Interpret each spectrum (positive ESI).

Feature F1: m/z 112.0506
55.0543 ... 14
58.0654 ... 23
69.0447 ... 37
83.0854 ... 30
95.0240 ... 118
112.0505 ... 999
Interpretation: Ion C4H6N3O+, likely [M+H]+ of C4H5N3O; structure open. (p = 1.00). Eluted at 589 s.
Fragment ions: 112.0505: C4H6N3O+ (precursor); 95.0240: C4H3N2O+ (NH3 lost); 69.0447: C3H5N2+ (HNCO lost)
Candidates for C4H5N3O [M+H]+, with the chance of each: 0.11 Cytosine, N=c1ccnc(O)[nH]1; 0.03 4-methanimidoyl-1,3-dihydroimidazol-2-one, N=Cc1c[nH]c(=O)[nH]1; 0.03 Isocytosine, Nc1nc(=O)cc[nH]1; 0.83 something else

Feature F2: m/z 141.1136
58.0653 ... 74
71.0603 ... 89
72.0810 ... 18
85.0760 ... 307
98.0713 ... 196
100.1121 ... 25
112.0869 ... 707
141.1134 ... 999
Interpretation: Methenamine, C6H12N4, [M+H]+, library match (level 2). SMILES C1N2CN3CN1CN(C2)C3. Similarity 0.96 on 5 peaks. Eluted at 586 s.
Fragment ions: 141.1134: C6H13N4+ (precursor); 112.0869: C5H10N3+ (CH3N lost); 98.0713: C4H8N3+ (C2H5N lost); 85.0760: C4H9N2+ (C2H4N2 lost); 71.0603: C3H7N2+ (C3H6N2 lost); 58.0653: C3H8N+ (C3H5N3 lost)

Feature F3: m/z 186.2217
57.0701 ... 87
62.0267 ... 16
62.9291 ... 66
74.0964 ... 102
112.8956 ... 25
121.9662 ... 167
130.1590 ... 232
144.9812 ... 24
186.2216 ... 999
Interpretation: Composition C12H28N+; not identified further. (p = 1.00). Eluted at 586 s.
Fragment ions: 186.2216: C12H28N+ (precursor); 130.1590: C8H20N+ (C4H8 lost); 74.0964: C4H12N+; 57.0701: C4H9+

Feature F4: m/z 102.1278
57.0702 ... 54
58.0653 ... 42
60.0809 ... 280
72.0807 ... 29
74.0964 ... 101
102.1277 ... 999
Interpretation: Composition C6H16N+; not identified further. (p = 1.00). Eluted at 587 s.
Fragment ions: 102.1277: C6H16N+ (precursor); 74.0964: C4H12N+ (C2H4 lost); 72.0807: C4H10N+ (C2H6 lost); 60.0809: C3H10N+ (C3H6 lost); 58.0653: C3H8N+ (C3H8 lost); 57.0702: C4H9+ (C2H7N lost)

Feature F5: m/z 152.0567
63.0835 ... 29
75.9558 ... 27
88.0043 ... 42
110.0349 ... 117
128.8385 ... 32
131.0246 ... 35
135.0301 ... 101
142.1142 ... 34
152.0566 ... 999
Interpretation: Composition C5H6N5O+; not identified further. (p = 1.00). Eluted at 588 s.
Fragment ions: 152.0566: C5H6N5O+ (precursor); 135.0301: C5H3N4O+ (NH3 lost); 110.0349: C4H4N3O+ (CH2N2 lost)

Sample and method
Source: Mus musculus
Instrument: Q Exactive
Method: Q Exactive
Material: feces
Strain: C57BL/6J
Study: Hyperglycemic Gut Antibiotic Resilience
MassIVE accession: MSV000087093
